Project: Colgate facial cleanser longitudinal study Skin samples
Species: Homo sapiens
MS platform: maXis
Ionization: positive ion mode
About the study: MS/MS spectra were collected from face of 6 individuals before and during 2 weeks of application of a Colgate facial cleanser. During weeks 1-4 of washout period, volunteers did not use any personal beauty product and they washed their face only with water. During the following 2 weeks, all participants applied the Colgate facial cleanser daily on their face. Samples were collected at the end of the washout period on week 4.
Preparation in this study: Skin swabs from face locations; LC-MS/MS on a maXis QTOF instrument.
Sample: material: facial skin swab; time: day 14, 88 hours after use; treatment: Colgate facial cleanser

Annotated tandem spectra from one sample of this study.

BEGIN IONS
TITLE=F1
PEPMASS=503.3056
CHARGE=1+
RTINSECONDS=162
503.3081 100 C22H47O12+ (precursor)
485.2982 6 C22H45O11+
459.2805 8 C20H43O11+
415.2539 9 C18H39O10+
397.2375 3
371.2436 4 C20H35O6+
353.2200 6
327.1980 6
309.1910 3 C14H29O7+
284.1783 3
283.1696 5
279.1245 7
261.1035 3
239.1517 6
221.1376 27 C10H21O5+
220.1084 3
210.1160 3
178.1156 4
177.1133 51 C8H17O4+
133.0845 44 C6H13O3+
103.0383 3 C4H7O3+
89.0606 23 C4H9O2+
END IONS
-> Ion formula C22H47O12+; adduct and structure open.

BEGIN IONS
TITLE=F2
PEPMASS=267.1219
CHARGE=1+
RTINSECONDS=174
250.1133 9
249.1118 100 C14H17O4+
237.1109 5 C13H17O4+
231.1028 8 C14H15O3+
224.9696 3
219.0959 4
216.0777 3
207.1058 3
204.0765 9
192.1033 3
189.0885 8
187.0788 12
185.1158 5 C10H17O3+
174.0697 3
173.0633 5
171.0791 5 C12H11O+
165.0913 4 C10H13O2+
161.0963 7 C11H13O+
160.0802 6
159.0777 7
157.0868 4 C8H13O3+
109.0315 5
END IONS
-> Likely formula C14H18O5 ([M+H]+, ion C14H19O5+).

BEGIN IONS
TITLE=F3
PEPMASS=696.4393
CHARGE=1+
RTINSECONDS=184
696.4359 100 C30H66NO16+ (precursor)
680.4184 10
679.4131 20 C30H63O16+
639.3427 1
504.1095 1
382.2204 2 C20H32NO6+
371.2220 1 C23H31O4+
363.1752 2
327.2232 1
294.1337 3 C15H20NO5+
243.1294 2
213.0865 1
209.0870 2
179.1305 3
177.1125 15 C8H17O4+ from *CCOCCOCCOCCO
176.1002 3
175.0985 2
174.1150 1
134.0876 2
133.0849 23 C6H13O3+ from *CCOCCOCCO
90.0620 1
89.0593 1 C4H9O2+ from *CCOCCO
END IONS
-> [M+NH4]+ of C30H62O16: HO-PEG15-OH, OCCOCCOCCOCCOCCOCCOCCOCCOCCOCCOCCOCCOCCOCCOCCO.
Chance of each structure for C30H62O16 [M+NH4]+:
- 93% HO-PEG15-OH, OCCOCCOCCOCCOCCOCCOCCOCCOCCOCCOCCOCCOCCOCCOCCO
- 7% not listed

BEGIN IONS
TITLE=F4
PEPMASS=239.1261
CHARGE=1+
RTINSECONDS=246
239.1295 10 C13H19O4+ (precursor)
220.1390 5
203.1011 8
199.9563 5
198.0739 3
164.0757 7
163.0764 100 C10H11O2+
159.1161 9 C12H15+
117.0931 46
105.0328 36 C7H5O+
END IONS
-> Likely formula C13H18O4 ([M+H]+, ion C13H19O4+).
Chance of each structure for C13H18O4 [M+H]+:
- 30% 1-(2-hydroxypropoxy)propan-2-yl benzoate, CC(O)COCC(C)OC(=O)c1ccccc1
- 12% 3-(3-hydroxypropoxy)propyl benzoate, O=C(OCCCOCCCO)c1ccccc1
- 6% 2-(2-hydroxypropoxy)propyl benzoate, CC(O)COC(C)COC(=O)c1ccccc1
- 6% 1-(1-hydroxypropan-2-yloxy)propan-2-yl benzoate, CC(CO)OCC(C)OC(=O)c1ccccc1
- 3% 2-(1-hydroxypropan-2-yloxy)propyl benzoate, CC(CO)OC(C)COC(=O)c1ccccc1
- 43% not listed

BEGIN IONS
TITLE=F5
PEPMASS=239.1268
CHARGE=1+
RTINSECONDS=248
239.1250 3 C13H19O4+ (precursor)
221.1293 5
219.2119 3
196.1351 5
164.0763 16
163.0764 100 C10H11O2+
131.0802 5
118.0978 6
117.0930 6
105.0327 30 C7H5O+
93.0708 7 C7H9+
91.0492 5
END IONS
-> Likely formula C13H18O4 ([M+H]+, ion C13H19O4+).
Chance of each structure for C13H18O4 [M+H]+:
- 30% 1-(2-hydroxypropoxy)propan-2-yl benzoate, CC(O)COCC(C)OC(=O)c1ccccc1
- 12% 3-(3-hydroxypropoxy)propyl benzoate, O=C(OCCCOCCCO)c1ccccc1
- 6% 2-(2-hydroxypropoxy)propyl benzoate, CC(O)COC(C)COC(=O)c1ccccc1
- 6% 1-(1-hydroxypropan-2-yloxy)propan-2-yl benzoate, CC(CO)OCC(C)OC(=O)c1ccccc1
- 3% 2-(1-hydroxypropan-2-yloxy)propyl benzoate, CC(CO)OC(C)COC(=O)c1ccccc1
- 43% not listed

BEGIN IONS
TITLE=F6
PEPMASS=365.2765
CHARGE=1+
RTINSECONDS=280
365.2783 100 C19H38N2NaO3+ (precursor)
363.7394 1
363.2744 1
361.2297 1
360.8015 1
314.3397 1
309.2802 2
308.2713 7
307.2722 25
280.2188 1
263.2159 3
262.2134 21 C15H29NNaO+
241.2302 2
240.2332 17 C15H30NO+
235.1994 1 C11H27N2O3+
209.1393 1
184.1746 1
183.1679 2
161.0969 1 C11H13O+
126.0519 8 C4H9NNaO2+
94.0643 1 C6H8N+
END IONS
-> [M+Na]+ of C19H38N2O3: Lauramidopropyl betaine, CCCCCCCCCCCC(=O)NCCC[N+](C)(C)CC(=O)[O-], or an isomer much like it. Class: Carboxylic acids and derivatives.
Chance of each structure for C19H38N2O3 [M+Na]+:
- 90% Lauramidopropyl betaine, CCCCCCCCCCCC(=O)NCCC[N+](C)(C)CC(=O)[O-]
- 10% not listed

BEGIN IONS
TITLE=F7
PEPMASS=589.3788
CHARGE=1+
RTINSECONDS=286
339.1565 6
295.1938 23 C14H31O4S+
278.1865 27
277.1833 100 C14H29O3S+
239.1256 4
235.1371 14 C11H23O3S+
225.1131 5 C12H17O4+
222.1281 4
221.1211 40 C10H21O3S+
208.1141 9
207.1048 65 C9H19O3S+
193.0885 37 C8H17O3S+
180.0779 6
179.0750 29
165.0621 13
139.1470 12 C10H19+
125.1309 13
113.1344 5
111.1187 28
99.1159 7 C7H15+
97.1008 12 C7H13+
85.0991 9
END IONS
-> Ion formula C28H61O8S2+; adduct and structure open.

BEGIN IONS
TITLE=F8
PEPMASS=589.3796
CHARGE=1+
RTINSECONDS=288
295.1917 23
278.1870 20
277.1827 100 C14H29O3S+
253.1441 6 C14H21O4+
239.1330 10
236.1427 12
235.1339 15
221.1218 69 C10H21O3S+
211.0988 9 C8H19O4S+
207.1061 64 C9H19O3S+
197.0880 8
195.0851 6
193.0893 52 C8H17O3S+
179.0748 39 C7H15O3S+
165.0589 16 C6H13O3S+
139.1492 11 C10H19+
125.1320 15 C9H17+
113.1330 14 C8H17+
99.1175 19 C7H15+
97.1014 25 C7H13+
85.0977 6
83.0865 10 C6H11+
END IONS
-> Ion formula C28H61O8S2+; adduct and structure open.

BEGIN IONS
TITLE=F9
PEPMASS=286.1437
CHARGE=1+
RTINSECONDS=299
286.1419 100 C17H20NO3+ (precursor)
284.2428 1
269.2177 1
267.1449 2
263.1307 2
262.2350 1
243.2336 5
242.2406 1
241.2365 3
240.2349 17
203.0601 3
202.0614 5
201.0547 45 C12H9O3+
185.0973 1
183.1817 2
173.0621 4
171.0452 6
143.0497 1
135.0473 3
125.1301 2
111.1181 2
109.0981 2
END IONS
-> Ion formula C17H20NO3+; adduct and structure open.

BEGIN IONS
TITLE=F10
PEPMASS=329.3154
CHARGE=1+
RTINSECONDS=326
329.3173 72 C19H41N2O2+ (precursor)
327.2601 2
269.2678 23
268.2640 100 C17H34NO+
END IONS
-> Likely formula C19H40N2O2 ([M+H]+, ion C19H41N2O2+).
Chance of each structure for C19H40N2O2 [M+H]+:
- 46% N,N-dimethyl-3-(tetradecanoylamino)propan-1-amine oxide, CCCCCCCCCCCCCC(=O)NCCC[N+](C)(C)[O-]
- 54% not listed

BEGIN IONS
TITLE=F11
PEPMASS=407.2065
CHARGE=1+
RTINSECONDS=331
407.2038 12 C17H36NaO7S+ (precursor)
328.2546 20
327.2498 100 C17H36NaO4+
END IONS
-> Likely formula C17H36O7S ([M+Na]+, ion C17H36NaO7S+).
Chance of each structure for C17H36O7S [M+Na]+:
- 46% 2-[2-(2-undecoxyethoxy)ethoxy]ethyl hydrogen sulfate, CCCCCCCCCCCOCCOCCOCCOS(=O)(=O)O
- 54% not listed

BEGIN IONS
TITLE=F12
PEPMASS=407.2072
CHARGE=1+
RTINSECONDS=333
407.2094 15 C17H36NaO7S+ (precursor)
328.2523 20
327.2497 100 C17H36NaO4+
END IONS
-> Likely formula C17H36O7S ([M+Na]+, ion C17H36NaO7S+).
Chance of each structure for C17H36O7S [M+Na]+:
- 46% 2-[2-(2-undecoxyethoxy)ethoxy]ethyl hydrogen sulfate, CCCCCCCCCCCOCCOCCOCCOS(=O)(=O)O
- 54% not listed
